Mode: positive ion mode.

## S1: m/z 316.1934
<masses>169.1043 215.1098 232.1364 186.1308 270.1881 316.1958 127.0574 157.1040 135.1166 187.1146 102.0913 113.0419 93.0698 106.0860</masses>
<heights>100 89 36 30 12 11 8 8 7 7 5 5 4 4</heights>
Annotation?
Peaks explained: 232.1364 C11H22NO2S+, 215.1098 C11H19O2S+, 169.1043 C10H17S+. Ion C16H30NO3S+, likely [M+H]+ of C16H29NO3S; structure open. Eluted at 588 s.

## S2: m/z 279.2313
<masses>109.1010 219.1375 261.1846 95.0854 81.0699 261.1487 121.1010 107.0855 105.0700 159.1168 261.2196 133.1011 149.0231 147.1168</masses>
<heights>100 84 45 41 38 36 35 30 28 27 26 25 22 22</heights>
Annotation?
Composition C18H31O2+; not identified further. Eluted at 589 s.

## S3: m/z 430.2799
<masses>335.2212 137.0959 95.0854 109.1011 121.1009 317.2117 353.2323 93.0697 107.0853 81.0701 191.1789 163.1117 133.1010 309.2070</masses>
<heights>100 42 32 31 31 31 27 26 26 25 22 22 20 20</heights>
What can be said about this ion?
Ion C22H40NO7+, likely [M+NH4]+ of C22H36O7; structure open. Eluted at 590 s.

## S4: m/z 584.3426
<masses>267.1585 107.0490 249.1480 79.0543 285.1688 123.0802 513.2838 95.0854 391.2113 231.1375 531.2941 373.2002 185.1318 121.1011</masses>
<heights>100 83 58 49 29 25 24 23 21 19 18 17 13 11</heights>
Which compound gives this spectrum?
Ion C30H50NO10+, likely [M+NH4]+ of C30H46O10; structure open. Eluted at 594 s.

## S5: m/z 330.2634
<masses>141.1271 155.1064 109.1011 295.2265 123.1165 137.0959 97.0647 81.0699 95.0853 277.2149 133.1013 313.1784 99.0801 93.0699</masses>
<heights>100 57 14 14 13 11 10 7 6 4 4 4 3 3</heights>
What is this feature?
Composition C18H36NO4+; not identified further. Eluted at 598 s.

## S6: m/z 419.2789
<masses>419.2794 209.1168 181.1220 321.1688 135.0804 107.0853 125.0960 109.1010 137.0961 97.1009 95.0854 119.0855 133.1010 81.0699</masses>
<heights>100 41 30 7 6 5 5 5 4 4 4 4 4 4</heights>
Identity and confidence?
Main product ions: 321.1688 C18H25O5+, 209.1168 C12H17O3+, 181.1220 C11H17O2+, 135.0804 C9H11O+. Composition C25H39O5+; not identified further. Likely class: Prenol lipids. Eluted at 600 s.

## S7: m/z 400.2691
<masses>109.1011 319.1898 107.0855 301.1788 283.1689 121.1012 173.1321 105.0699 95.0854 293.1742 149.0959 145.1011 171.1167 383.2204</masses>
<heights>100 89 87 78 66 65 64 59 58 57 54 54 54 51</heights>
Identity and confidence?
Assigned ions: 319.1898 C19H27O4+, 109.1011 C8H13+, 107.0855 C8H11+. Ion C21H38NO6+, likely [M+NH4]+ of C21H34O6; structure open. Eluted at 602 s.

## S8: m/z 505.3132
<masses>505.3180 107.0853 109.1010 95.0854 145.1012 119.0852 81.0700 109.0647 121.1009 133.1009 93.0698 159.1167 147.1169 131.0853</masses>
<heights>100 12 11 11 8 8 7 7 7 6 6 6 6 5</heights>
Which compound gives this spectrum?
Formula C29H44O7 ([M+H]+), rings plus double bonds: 8. No structure assigned. Eluted at 602 s.

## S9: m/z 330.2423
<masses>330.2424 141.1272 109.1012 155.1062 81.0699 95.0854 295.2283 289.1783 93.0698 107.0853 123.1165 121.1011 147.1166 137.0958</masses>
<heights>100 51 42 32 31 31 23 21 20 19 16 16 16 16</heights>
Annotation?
Peaks explained: 155.1062 C9H15O2+, 141.1272 C9H17O+, 109.1012 C8H13+, 81.0699 C6H9+. Tentative composition C21H32NO2+. Eluted at 604 s.

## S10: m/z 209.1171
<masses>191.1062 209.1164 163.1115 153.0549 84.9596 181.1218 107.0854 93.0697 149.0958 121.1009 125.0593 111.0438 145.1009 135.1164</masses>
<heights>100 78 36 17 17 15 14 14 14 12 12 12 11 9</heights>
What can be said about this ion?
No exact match. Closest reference: 5-(6-Methyl-6-hydroxyheptyl)furan-2(5H)-one, CC(C)(O)CCCCCC1C=CC(=O)O1 ([M+H-H2O]+ 195.1380), shifted by +13.9793 (+O -H2). That gives C12H17O3+. The link is tentative. Eluted at 605 s.

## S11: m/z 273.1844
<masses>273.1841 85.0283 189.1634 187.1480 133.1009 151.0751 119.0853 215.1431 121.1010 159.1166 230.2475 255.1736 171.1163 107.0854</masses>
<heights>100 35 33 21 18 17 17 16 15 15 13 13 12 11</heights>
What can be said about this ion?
Composition C18H25O2+; not identified further. Eluted at 605 s.

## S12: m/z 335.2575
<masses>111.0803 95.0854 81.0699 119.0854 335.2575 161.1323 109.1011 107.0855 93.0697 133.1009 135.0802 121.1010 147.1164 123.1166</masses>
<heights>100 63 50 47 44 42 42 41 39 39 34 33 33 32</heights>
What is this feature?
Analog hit: Dihydrotestosterone | CC12CCC3C(CCC4CC(=O)CCC43C)C1CCC2O | [M+H]+ | delta +44.0262 | +C2H4O. Ion C21H35O3+, neutral C21H34O3. The formula is firmer than the structure. Eluted at 605 s.
